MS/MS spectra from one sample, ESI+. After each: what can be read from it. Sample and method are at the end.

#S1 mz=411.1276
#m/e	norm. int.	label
85.0286	23	C4H5O2+
103.0390	29	C4H7O3+
109.0286	17	C6H5O2+
127.0390	41	C6H7O3+
145.0496	25	C6H9O4+
177.0546	22	C10H9O3+
203.0703	24	C12H11O3+
207.0652	21	C11H11O4+
231.0653	38	C13H11O4+
249.0757	100	C13H13O5+
Call: Composition C19H23O10+; not identified further. (p = 0.96). RT = 100 s

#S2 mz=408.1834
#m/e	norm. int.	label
167.0704	100	C9H11O3+
168.0735	7
183.0994	23
193.0865	3
203.0578	3
211.0963	15	C11H15O4+
221.0672	6
225.1095	22
229.1072	11	C11H17O5+
249.0636	3
Call: Ion C17H30NO10+, likely [M+NH4]+ of C17H26O10; structure open. (p = 0.95). RT = 60 s.
Ranked candidates for C17H26O10 [M+NH4]+: COc1cc(CC(O)CO)cc(OC)c1OC1OC(CO)C(O)C(O)C1O, p=52% | Todatriol glucoside, COc1cc(CC(O)COC2OC(CO)C(O)C(O)C2O)cc(O)c1OC, p=10% | COc1cc(CC(O)COC2OC(CO)C(O)C(O)C2O)cc(OC)c1O, p=6% | something else, p=32%

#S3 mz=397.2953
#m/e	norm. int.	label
69.0702	66	C5H9+
81.0701	51	C6H9+
83.0858	29	C6H11+
95.0856	41	C7H11+
97.0649	91	C6H9O+
109.1012	29	C8H13+
121.1012	29
125.0597	100	C7H9O2+
143.0704	65	C7H11O3+
237.2216	31	C16H29O+
Call: Tentative composition C23H41O5+. (p = 0.79). RT = 251 s

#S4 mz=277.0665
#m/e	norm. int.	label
99.0441	34	C5H7O2+
103.0389	7	C4H7O3+
161.0187	100	C4H5N2O5+
162.0223	6
173.0127	8
179.0296	22	C4H7N2O6+ (loss of C5H6O2)
195.1013	6
231.0608	10	C8H11N2O6+ (loss of CH2O2)
235.1693	8
244.0975	7
Call: Best formula C9H12N2O8 as [M+H]+; not identified further. RT = 31 s

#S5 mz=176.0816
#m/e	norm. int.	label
87.0439	10
133.0760	10	C8H9N2+ (loss of HNCO)
134.0713	21	C7H8N3+ (loss of C2H2O)
135.0665	8
135.0914	10
136.0504	7	C6H6N3O+ (loss of C3H4)
136.0866	8
153.9370	8
158.0712	10	C9H8N3+ (loss of H2O)
176.0816	100	precursor
Call: Composition C9H10N3O+; not identified further. (p = 0.92). RT = 382 s

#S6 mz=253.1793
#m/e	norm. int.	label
69.0703	62	C5H9+
71.0859	83	C5H11+
81.0701	89	C6H9+
93.0699	69	C7H9+
95.0856	100	C7H11+
99.0804	62	C6H11O+
109.1012	59	C8H13+
123.0804	88
133.1012	59	C10H13+
206.1540	72
Call: Level 3: related to FA 18:3;O, with -C3H6 (-42.0470 Da). Formula C15H24O3, [M+H]+. The formula is firmer than the structure. RT = 209 s

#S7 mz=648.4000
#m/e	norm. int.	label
97.1012	40	C7H13+
107.0855	21	C8H11+
121.1012	26
125.0961	66
163.1118	25	C11H15O+
189.1121	48	C9H17O4+
227.1280	100	C12H19O4+
245.1381	42	C12H21O5+
369.2278	27	C20H33O6+
387.2386	21	C20H35O7+
Call: Ion C32H58NO12+, likely [M+NH4]+ of C32H54O12; structure open. (p = 0.93). RT = 216 s

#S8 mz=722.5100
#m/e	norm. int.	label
57.0704	14	C4H9+
71.0859	32	C5H11+
85.1014	19	C6H13+
87.0442	26	C4H7O2+
89.0598	100
133.0860	61
177.1124	15
184.0734	85	C5H15NO4P+
247.2057	17	C17H27O+
291.2313	19	C19H31O2+
Call: Precursor ion composition C41H73NO7P+; no structure assigned. RT = 267 s

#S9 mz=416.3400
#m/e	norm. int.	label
57.0704	24	C4H9+
69.0703	29	C5H9+
71.0858	26	C5H11+
81.0700	22	C6H9+
95.0857	28	C7H11+
97.0649	57	C6H9O+
119.0855	20	C9H11+
125.0598	100	C7H9O2+
143.0704	80	C7H11O3+
341.2841	20
Call: Ion C23H46NO5+, likely [M+NH4]+ of C23H42O5; structure open. (p = 0.98). RT = 320 s

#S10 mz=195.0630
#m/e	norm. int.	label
89.0599	45	C4H9O2+
93.0701	13	C7H9+
107.0493	16	C7H7O+ (loss of CH5NaO3)
107.0858	17
133.0860	12
135.0442	36	C8H7O2+ (loss of H5NaO2)
135.0806	23
149.0601	12
149.0961	18
195.0631	100	precursor
Call: Composition C8H12NaO4+; not identified further. This ion alone may not settle the call. (p = 0.97). RT = 79 s

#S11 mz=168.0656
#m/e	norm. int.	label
84.9599	47
105.0336	32	C7H5O+ (loss of CH5NO2)
109.0285	25	C6H5O2+ (loss of C2H5NO)
111.0441	11	C6H7O2+ (loss of C2H3NO)
119.0178	11
123.0804	12
141.0548	50	C7H9O3+ (loss of HCN)
144.9975	14
150.0551	43	C8H8NO2+ (loss of H2O)
168.0655	100	precursor
Call: Composition C8H10NO3+; not identified further. (p = 0.99). RT = 21 s

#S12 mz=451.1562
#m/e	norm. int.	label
137.0597	14	C8H9O2+
179.0704	8	C10H11O3+
203.0527	10	C6H12NaO6+
209.0788	4	C9H14NaO4+
221.0811	5	C12H13O4+
249.1118	4	C14H17O4+
265.1045	4	C12H18NaO5+
271.0928	5	C14H16NaO4+
271.1188	3	C13H19O6+
451.1575	100	precursor
Call: Ion C20H28NaO10+, likely [M+Na]+ of C20H28O10; structure open. (p = 0.98). RT = 105 s

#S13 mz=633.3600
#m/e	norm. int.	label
67.0546	16	C5H7+
83.0857	22	C6H11+
97.1012	39	C7H13+
107.0855	18	C8H11+
109.1012	22	C8H13+
125.0961	60
189.1121	49	C9H17O4+
213.1120	15	C11H17O4+
227.1279	100	C12H19O4+
245.1377	20	C12H21O5+
Call: Composition C30H53N2O12+; not identified further. This ion alone may not settle the call. (p = 0.90). RT = 211 s

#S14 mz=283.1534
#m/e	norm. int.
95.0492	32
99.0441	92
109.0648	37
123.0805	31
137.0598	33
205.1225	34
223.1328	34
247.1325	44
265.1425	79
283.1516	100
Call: Unassigned. RT = 132 s

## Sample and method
Sample origin: Homo sapiens
Mass spectrometer: Q Exactive
Time: day 2
Material: arm skin swab
Extract: ethanol-water (9:1)
Method: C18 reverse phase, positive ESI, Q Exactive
